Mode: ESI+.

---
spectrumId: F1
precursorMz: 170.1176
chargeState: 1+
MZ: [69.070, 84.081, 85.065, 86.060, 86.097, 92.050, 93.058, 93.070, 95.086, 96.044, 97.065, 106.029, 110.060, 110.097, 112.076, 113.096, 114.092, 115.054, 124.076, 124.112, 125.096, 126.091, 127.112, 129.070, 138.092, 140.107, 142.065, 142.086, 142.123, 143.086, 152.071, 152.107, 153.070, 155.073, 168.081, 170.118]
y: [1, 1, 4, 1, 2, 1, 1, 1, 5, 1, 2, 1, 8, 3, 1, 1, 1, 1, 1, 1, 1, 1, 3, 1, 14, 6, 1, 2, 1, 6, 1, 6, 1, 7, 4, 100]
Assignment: Composition C9H16NO2+; not identified further. This ion alone may not settle the call. (p = 0.92). Retention 11.9 min.
Peak formulas, by exact mass: 170.118 = precursor; 152.107 = C9H14NO+ (H2O lost); 127.112 = C8H15O+ (HNCO lost); 125.096 = C8H13O+ (CH3NO lost); 113.096 = C7H13O+ (C2H3NO lost); 97.065 = C6H9O+ (C3H7NO lost); 95.086 = C7H11+ (C2H5NO2 lost); 93.070 = C7H9+ (C2H7NO2 lost); 85.065 = C5H9O+ (C4H7NO lost); 69.070 = C5H9+ (C4H7NO2 lost)

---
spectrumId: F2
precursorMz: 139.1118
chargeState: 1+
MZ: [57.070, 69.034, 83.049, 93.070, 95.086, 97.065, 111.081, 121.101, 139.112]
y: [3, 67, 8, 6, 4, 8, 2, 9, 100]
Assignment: [M+H]+, C9H14O, CC1=CC(=O)CC(C)(C)C1, Isophorone [level 2] No standard was run, so an isomer is possible. Class: Organic oxygen compounds > Organooxygen compounds. Retention 11.7 min.
Peak formulas, by exact mass: 139.112 = precursor; 121.101 = C9H13+ (H2O lost); 111.081 = C7H11O+ (C2H4 lost); 97.065 = C6H9O+ (C3H6 lost); 95.086 = C7H11+ (C2H4O lost); 93.070 = C7H9+ (C2H6O lost); 83.049 = C5H7O+ (C4H8 lost); 69.034 = C4H5O+ (C5H10 lost)

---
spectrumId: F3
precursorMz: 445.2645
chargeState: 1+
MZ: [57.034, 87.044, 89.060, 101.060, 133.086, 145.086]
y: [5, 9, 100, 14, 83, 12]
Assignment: Ion C19H41O11+, likely [M+H]+ of C19H40O11; structure open. (p = 0.98). Retention 11.8 min.
Peak formulas, by exact mass: 145.086 = C7H13O3+; 133.086 = C6H13O3+; 101.060 = C5H9O2+; 89.060 = C4H9O2+; 87.044 = C4H7O2+; 57.034 = C3H5O+

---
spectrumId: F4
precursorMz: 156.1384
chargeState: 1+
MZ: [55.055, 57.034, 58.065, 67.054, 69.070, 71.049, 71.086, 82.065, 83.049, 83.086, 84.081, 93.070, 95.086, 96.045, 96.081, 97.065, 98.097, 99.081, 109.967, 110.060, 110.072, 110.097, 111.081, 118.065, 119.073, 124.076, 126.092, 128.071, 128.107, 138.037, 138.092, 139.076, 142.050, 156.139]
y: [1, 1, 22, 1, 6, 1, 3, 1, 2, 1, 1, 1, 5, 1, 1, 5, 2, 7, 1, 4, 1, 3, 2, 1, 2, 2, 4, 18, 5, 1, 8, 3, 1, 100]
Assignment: Composition C9H18NO+; not identified further. (p = 1.00). Retention 11.8 min.
Peak formulas, by exact mass: 156.139 = precursor; 128.107 = C7H14NO+ (C2H4 lost); 126.092 = C7H12NO+ (C2H6 lost); 111.081 = C7H11O+ (C2H7N lost); 110.097 = C7H12N+ (C2H6O lost); 99.081 = C6H11O+ (C3H7N lost); 98.097 = C6H12N+ (C3H6O lost); 97.065 = C6H9O+ (C3H9N lost); 96.081 = C6H10N+ (C3H8O lost); 95.086 = C7H11+ (C2H7NO lost); 93.070 = C7H9+ (C2H9NO lost); 84.081 = C5H10N+ (C4H8O lost); 83.086 = C6H11+ (C3H7NO lost); 83.049 = C5H7O+ (C4H11N lost); 71.086 = C5H11+ (C4H7NO lost); 69.070 = C5H9+ (C4H9NO lost); 58.065 = C3H8N+ (C6H10O lost); 55.055 = C4H7+ (C5H11NO lost)

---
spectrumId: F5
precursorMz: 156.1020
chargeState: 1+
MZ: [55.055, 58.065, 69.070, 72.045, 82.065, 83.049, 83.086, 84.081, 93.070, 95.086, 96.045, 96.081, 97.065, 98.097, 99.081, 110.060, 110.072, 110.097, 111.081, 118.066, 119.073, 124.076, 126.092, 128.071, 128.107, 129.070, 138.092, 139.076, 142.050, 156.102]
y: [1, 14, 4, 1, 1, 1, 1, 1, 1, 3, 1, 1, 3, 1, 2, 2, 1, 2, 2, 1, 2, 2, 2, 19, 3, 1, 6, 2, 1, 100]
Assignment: Composition C8H14NO2+; not identified further. (p = 1.00). Retention 11.7 min.
Peak formulas, by exact mass: 156.102 = precursor; 139.076 = C8H11O2+ (NH3 lost); 138.092 = C8H12NO+ (H2O lost); 128.107 = C7H14NO+ (CO lost); 128.071 = C6H10NO2+ (C2H4 lost); 126.092 = C7H12NO+ (CH2O lost); 124.076 = C7H10NO+ (CH4O lost); 111.081 = C7H11O+ (CH3NO lost); 110.097 = C7H12N+ (CH2O2 lost); 110.060 = C6H8NO+ (C2H6O lost); 99.081 = C6H11O+ (C2H3NO lost); 98.097 = C6H12N+ (C2H2O2 lost); 97.065 = C6H9O+ (C2H5NO lost); 95.086 = C7H11+ (CH3NO2 lost); 93.070 = C7H9+ (CH5NO2 lost); 83.049 = C5H7O+ (C3H7NO lost); 72.045 = C3H6NO+ (C5H8O lost); 69.070 = C5H9+ (C3H5NO2 lost); 58.065 = C3H8N+ (C5H6O2 lost)

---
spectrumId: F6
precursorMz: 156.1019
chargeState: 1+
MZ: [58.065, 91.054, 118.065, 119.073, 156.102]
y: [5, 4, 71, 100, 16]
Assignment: Ion C8H14NO2+, likely [M+H]+ of C8H13NO2; structure open. (p = 0.83). Retention 11.5 min.
Peak formulas, by exact mass: 156.102 = precursor; 119.073 = C8H9N+•; 91.054 = C7H7+ (CH7NO2 lost); 58.065 = C3H8N+ (C5H6O2 lost)
Structure candidates for C8H13NO2 [M+H]+, most likely first: 3-methoxy-2-propan-2-yl-1,2-dihydropyrrol-5-one, COC1=CC(=O)NC1C(C)C: 8%; Retronecine, OCC1=CCN2CCC(O)C12: 3%; none of these: 89%

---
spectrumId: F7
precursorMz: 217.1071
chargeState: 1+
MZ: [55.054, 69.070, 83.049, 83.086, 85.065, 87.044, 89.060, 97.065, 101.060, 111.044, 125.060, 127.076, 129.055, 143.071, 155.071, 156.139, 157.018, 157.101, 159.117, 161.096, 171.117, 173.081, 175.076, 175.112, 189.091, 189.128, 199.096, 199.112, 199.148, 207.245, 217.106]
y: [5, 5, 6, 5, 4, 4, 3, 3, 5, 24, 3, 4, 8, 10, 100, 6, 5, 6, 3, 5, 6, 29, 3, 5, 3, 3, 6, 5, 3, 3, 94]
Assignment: Ion formula probably C10H17O5+. (p = 0.85). Retention 11.7 min.
Peak formulas, by exact mass: 217.106 = precursor; 199.096 = C10H15O4+ (H2O lost); 173.081 = C8H13O4+ (C2H4O lost); 155.071 = C8H11O3+ (C2H6O2 lost); 143.071 = C7H11O3+ (C3H6O2 lost); 129.055 = C6H9O3+ (C4H8O2 lost); 127.076 = C7H11O2+ (C3H6O3 lost); 111.044 = C6H7O2+ (C4H10O3 lost); 101.060 = C5H9O2+ (C5H8O3 lost); 85.065 = C5H9O+ (C5H8O4 lost); 83.086 = C6H11+ (C4H6O5 lost); 83.049 = C5H7O+ (C5H10O4 lost); 69.070 = C5H9+ (C5H8O5 lost); 55.054 = C4H7+ (C6H10O5 lost)

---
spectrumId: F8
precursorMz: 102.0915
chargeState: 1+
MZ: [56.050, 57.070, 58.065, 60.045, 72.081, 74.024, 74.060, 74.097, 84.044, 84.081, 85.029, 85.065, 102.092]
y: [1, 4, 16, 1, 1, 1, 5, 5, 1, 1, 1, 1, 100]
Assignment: Composition C5H12NO+; not identified further. (p = 1.00). Retention 11.8 min.
Peak formulas, by exact mass: 102.092 = precursor; 85.065 = C5H9O+ (NH3 lost); 84.081 = C5H10N+ (H2O lost); 74.097 = C4H12N+ (CO lost); 74.060 = C3H8NO+ (C2H4 lost); 72.081 = C4H10N+ (CH2O lost); 60.045 = C2H6NO+ (C3H6 lost); 58.065 = C3H8N+ (C2H4O lost); 57.070 = C4H9+ (CH3NO lost); 56.050 = C3H6N+ (C2H6O lost)

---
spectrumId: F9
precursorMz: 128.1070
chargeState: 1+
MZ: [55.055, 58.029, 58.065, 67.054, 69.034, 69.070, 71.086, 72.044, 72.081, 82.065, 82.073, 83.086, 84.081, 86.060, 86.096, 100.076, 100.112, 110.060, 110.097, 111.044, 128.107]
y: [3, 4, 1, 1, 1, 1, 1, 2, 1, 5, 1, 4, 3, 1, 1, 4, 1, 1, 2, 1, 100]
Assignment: Composition C7H14NO+; not identified further. (p = 1.00). Retention 11.5 min.
Peak formulas, by exact mass: 128.107 = precursor; 110.097 = C7H12N+ (H2O lost); 100.112 = C6H14N+ (CO lost); 100.076 = C5H10NO+ (C2H4 lost); 86.096 = C5H12N+ (C2H2O lost); 86.060 = C4H8NO+ (C3H6 lost); 84.081 = C5H10N+ (C2H4O lost); 83.086 = C6H11+ (CH3NO lost); 82.065 = C5H8N+ (C2H6O lost); 72.081 = C4H10N+ (C3H4O lost); 72.044 = C3H6NO+ (C4H8 lost); 71.086 = C5H11+ (C2H3NO lost); 69.070 = C5H9+ (C2H5NO lost); 69.034 = C4H5O+ (C3H9N lost); 67.054 = C5H7+ (C2H7NO lost); 58.065 = C3H8N+ (C4H6O lost); 58.029 = C2H4NO+ (C5H10 lost); 55.055 = C4H7+ (C3H7NO lost)

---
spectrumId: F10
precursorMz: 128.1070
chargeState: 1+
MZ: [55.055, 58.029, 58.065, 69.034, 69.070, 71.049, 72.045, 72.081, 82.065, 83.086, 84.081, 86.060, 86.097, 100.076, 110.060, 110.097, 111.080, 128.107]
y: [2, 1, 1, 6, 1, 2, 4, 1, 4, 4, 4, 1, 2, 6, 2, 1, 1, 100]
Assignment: Composition C7H14NO+; not identified further. (p = 1.00). Retention 11.9 min.
Peak formulas, by exact mass: 128.107 = precursor; 111.080 = C7H11O+ (NH3 lost); 110.097 = C7H12N+ (H2O lost); 100.076 = C5H10NO+ (C2H4 lost); 86.097 = C5H12N+ (C2H2O lost); 86.060 = C4H8NO+ (C3H6 lost); 84.081 = C5H10N+ (C2H4O lost); 83.086 = C6H11+ (CH3NO lost); 82.065 = C5H8N+ (C2H6O lost); 72.081 = C4H10N+ (C3H4O lost); 72.045 = C3H6NO+ (C4H8 lost); 71.049 = C4H7O+ (C3H7N lost); 69.070 = C5H9+ (C2H5NO lost); 69.034 = C4H5O+ (C3H9N lost); 58.065 = C3H8N+ (C4H6O lost); 58.029 = C2H4NO+ (C5H10 lost); 55.055 = C4H7+ (C3H7NO lost)

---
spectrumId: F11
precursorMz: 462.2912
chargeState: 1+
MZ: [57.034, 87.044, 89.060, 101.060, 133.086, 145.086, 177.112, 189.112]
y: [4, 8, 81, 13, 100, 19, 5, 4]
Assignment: Ion C19H44NO11+, likely [M+NH4]+ of C19H40O11; structure open. Class: Glycerolipids. (p = 0.99). Retention 11.8 min.
Peak formulas, by exact mass: 189.112 = C9H17O4+; 177.112 = C8H17O4+; 145.086 = C7H13O3+; 133.086 = C6H13O3+; 101.060 = C5H9O2+; 89.060 = C4H9O2+; 87.044 = C4H7O2+; 57.034 = C3H5O+
Structure candidates for C19H40O11 [M+NH4]+, most likely first: OCCOCCOCCOCCOCC(O)COCCOCCOCCOCCO (in silico): 6%; OCCOCCOCCOCCOCCOCC(O)COCCOCCOCCO (in silico): 5%; none of these: 89%

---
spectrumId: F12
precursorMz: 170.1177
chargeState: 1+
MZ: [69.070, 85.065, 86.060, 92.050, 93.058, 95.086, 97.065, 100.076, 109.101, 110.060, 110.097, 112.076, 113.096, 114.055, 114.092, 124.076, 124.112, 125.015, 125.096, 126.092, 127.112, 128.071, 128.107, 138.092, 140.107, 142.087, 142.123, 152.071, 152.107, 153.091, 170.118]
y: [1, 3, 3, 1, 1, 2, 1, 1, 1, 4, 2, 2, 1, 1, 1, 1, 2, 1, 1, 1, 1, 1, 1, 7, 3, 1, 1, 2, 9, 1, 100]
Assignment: Composition C9H16NO2+; not identified further. This ion alone may not settle the call. (p = 0.96). Retention 11.6 min.
Peak formulas, by exact mass: 170.118 = precursor; 153.091 = C9H13O2+ (NH3 lost); 152.107 = C9H14NO+ (H2O lost); 142.123 = C8H16NO+ (CO lost); 142.087 = C7H12NO2+ (C2H4 lost); 140.107 = C8H14NO+ (CH2O lost); 138.092 = C8H12NO+ (CH4O lost); 128.107 = C7H14NO+ (C2H2O lost); 128.071 = C6H10NO2+ (C3H6 lost); 127.112 = C8H15O+ (HNCO lost); 126.092 = C7H12NO+ (C2H4O lost); 125.096 = C8H13O+ (CH3NO lost); 124.112 = C8H14N+ (CH2O2 lost); 124.076 = C7H10NO+ (C2H6O lost); 114.092 = C6H12NO+ (C3H4O lost); 114.055 = C5H8NO2+ (C4H8 lost); 113.096 = C7H13O+ (C2H3NO lost); 112.076 = C6H10NO+ (C3H6O lost); 110.097 = C7H12N+ (C2H4O2 lost); 110.060 = C6H8NO+ (C3H8O lost); 109.101 = C8H13+ (CH3NO2 lost); 100.076 = C5H10NO+ (C4H6O lost); 97.065 = C6H9O+ (C3H7NO lost); 95.086 = C7H11+ (C2H5NO2 lost); 92.050 = C6H6N+ (C3H10O2 lost); 86.060 = C4H8NO+ (C5H8O lost); 85.065 = C5H9O+ (C4H7NO lost); 69.070 = C5H9+ (C4H7NO2 lost)

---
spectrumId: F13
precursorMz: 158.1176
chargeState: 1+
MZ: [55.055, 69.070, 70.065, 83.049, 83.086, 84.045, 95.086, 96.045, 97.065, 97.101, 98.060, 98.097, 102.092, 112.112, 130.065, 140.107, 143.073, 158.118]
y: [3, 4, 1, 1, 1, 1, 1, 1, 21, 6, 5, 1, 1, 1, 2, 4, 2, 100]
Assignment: Composition C8H16NO2+; not identified further. (p = 1.00). Retention 11.9 min.
Peak formulas, by exact mass: 158.118 = precursor; 140.107 = C8H14NO+ (H2O lost); 112.112 = C7H14N+ (CH2O2 lost); 98.060 = C5H8NO+ (C3H8O lost); 97.101 = C7H13+ (CH3NO2 lost); 97.065 = C6H9O+ (C2H7NO lost); 84.045 = C4H6NO+ (C4H10O lost); 83.086 = C6H11+ (C2H5NO2 lost); 70.065 = C4H8N+ (C4H8O2 lost); 69.070 = C5H9+ (C3H7NO2 lost); 55.055 = C4H7+ (C4H9NO2 lost)

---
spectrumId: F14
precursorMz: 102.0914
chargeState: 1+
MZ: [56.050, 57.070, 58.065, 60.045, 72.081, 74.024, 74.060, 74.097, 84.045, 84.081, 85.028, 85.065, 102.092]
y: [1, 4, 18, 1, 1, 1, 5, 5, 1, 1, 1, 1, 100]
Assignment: Composition C5H12NO+; not identified further. (p = 1.00). Retention 11.6 min.
Peak formulas, by exact mass: 102.092 = precursor; 84.081 = C5H10N+ (H2O lost); 74.097 = C4H12N+ (CO lost); 74.060 = C3H8NO+ (C2H4 lost); 72.081 = C4H10N+ (CH2O lost); 58.065 = C3H8N+ (C2H4O lost); 57.070 = C4H9+ (CH3NO lost); 56.050 = C3H6N+ (C2H6O lost)

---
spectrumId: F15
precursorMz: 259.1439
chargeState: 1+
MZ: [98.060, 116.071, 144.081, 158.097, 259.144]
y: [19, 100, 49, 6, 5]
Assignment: Ion C15H19N2O2+, likely [M+H]+ of C15H18N2O2; structure open. (p = 1.00). Retention 11.7 min.
Peak formulas, by exact mass: 259.144 = precursor; 158.097 = C11H12N+ (C4H7NO2 lost); 144.081 = C10H10N+ (C5H9NO2 lost); 116.071 = C5H10NO2+ (C10H9N lost); 98.060 = C5H8NO+ (C10H11NO lost)
Structure candidates for C15H18N2O2 [M+H]+, most likely first: O=C(O)CCCN1CCc2c([nH]c3ccccc23)C1 (in silico): 17%; none of these: 83%

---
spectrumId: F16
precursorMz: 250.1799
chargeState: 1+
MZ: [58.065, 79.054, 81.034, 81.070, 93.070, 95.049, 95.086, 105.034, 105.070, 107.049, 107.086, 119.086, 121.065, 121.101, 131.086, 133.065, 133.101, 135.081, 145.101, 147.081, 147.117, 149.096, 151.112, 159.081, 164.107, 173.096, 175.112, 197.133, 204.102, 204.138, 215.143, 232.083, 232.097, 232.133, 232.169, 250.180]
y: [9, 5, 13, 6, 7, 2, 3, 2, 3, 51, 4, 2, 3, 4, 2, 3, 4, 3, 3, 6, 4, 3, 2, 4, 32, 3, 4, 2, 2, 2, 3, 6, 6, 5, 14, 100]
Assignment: Ion C15H24NO2+, likely [M+H]+ of C15H23NO2; structure open. (p = 0.95). Retention 11.5 min.
Peak formulas, by exact mass: 250.180 = precursor; 215.143 = C15H19O+ (H2O + NH3 lost); 204.138 = C13H18NO+ (C2H6O lost); 175.112 = C12H15O+ (C3H9NO lost); 173.096 = C12H13O+ (C3H11NO lost); 164.107 = C10H14NO+ (C5H10O lost); 151.112 = C10H15O+ (C5H9NO lost); 149.096 = C10H13O+ (C5H11NO lost); 147.117 = C11H15+ (C4H9NO2 lost); 147.081 = C10H11O+ (C5H13NO lost); 145.101 = C11H13+ (C4H11NO2 lost); 135.081 = C9H11O+ (C6H13NO lost); 133.101 = C10H13+ (C5H11NO2 lost); 133.065 = C9H9O+ (C6H15NO lost); 131.086 = C10H11+ (C5H13NO2 lost); 121.101 = C9H13+ (C6H11NO2 lost); 121.065 = C8H9O+ (C7H15NO lost); 119.086 = C9H11+ (C6H13NO2 lost); 107.086 = C8H11+ (C7H13NO2 lost); 107.049 = C7H7O+ (C8H17NO lost); 105.070 = C8H9+ (C7H15NO2 lost); 95.086 = C7H11+ (C8H13NO2 lost); 95.049 = C6H7O+ (C9H17NO lost); 93.070 = C7H9+ (C8H15NO2 lost); 81.070 = C6H9+ (C9H15NO2 lost); 81.034 = C5H5O+ (C10H19NO lost); 79.054 = C6H7+ (C9H17NO2 lost); 58.065 = C3H8N+ (C12H16O2 lost)
Structure candidates for C15H23NO2 [M+H]+, most likely first: CC(=CCC1NC(c2ccoc2)CCC1C)CO: 30%; none of these: 70%

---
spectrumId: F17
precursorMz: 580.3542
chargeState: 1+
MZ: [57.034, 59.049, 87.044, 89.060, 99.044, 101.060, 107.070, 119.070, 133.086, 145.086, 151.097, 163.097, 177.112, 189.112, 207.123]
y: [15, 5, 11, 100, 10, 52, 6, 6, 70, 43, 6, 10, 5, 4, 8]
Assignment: Ion C24H54NO14+, likely [M+NH4]+ of C24H50O14; structure open. (p = 0.99). Retention 11.9 min.
Peak formulas, by exact mass: 207.123 = C9H19O5+; 177.112 = C8H17O4+; 163.097 = C7H15O4+; 151.097 = C6H15O4+; 145.086 = C7H13O3+; 133.086 = C6H13O3+; 119.070 = C5H11O3+; 107.070 = C4H11O3+; 101.060 = C5H9O2+; 99.044 = C5H7O2+; 89.060 = C4H9O2+; 87.044 = C4H7O2+; 59.049 = C3H7O+; 57.034 = C3H5O+
Structure candidates for C24H50O14 [M+NH4]+, most likely first: OCCOCCOCCOCCOCC(O)COCCOCC(O)COCCOCCOCCOCCO (in silico): 12%; none of these: 88%

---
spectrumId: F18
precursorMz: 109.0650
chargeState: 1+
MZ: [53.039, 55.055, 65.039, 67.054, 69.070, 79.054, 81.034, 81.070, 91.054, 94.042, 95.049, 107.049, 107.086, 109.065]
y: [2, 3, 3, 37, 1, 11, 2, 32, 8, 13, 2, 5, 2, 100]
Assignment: Composition C7H9O+; not identified further. (p = 1.00). Retention 11.8 min.
Peak formulas, by exact mass: 109.065 = precursor; 95.049 = C6H7O+ (CH2 lost); 94.042 = C6H6O+•; 91.054 = C7H7+ (H2O lost); 81.070 = C6H9+ (CO lost); 81.034 = C5H5O+ (C2H4 lost); 79.054 = C6H7+ (CH2O lost); 67.054 = C5H7+ (C2H2O lost); 65.039 = C5H5+ (C2H4O lost); 55.055 = C4H7+ (C3H2O lost); 53.039 = C4H5+ (C3H4O lost)

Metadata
Instrument: Q Exactive HF
Study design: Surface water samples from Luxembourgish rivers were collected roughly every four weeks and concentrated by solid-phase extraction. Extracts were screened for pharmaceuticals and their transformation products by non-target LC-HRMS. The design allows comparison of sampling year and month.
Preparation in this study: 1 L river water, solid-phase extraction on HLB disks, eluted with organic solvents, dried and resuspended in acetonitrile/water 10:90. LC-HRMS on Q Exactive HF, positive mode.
This injection: method: LC-HRMS Q Exactive HF, positive mode; material: river surface water; setting: river, Luxembourg monitoring; extract: solid-phase extraction (HLB disk), acetonitrile/water 10:90
Title: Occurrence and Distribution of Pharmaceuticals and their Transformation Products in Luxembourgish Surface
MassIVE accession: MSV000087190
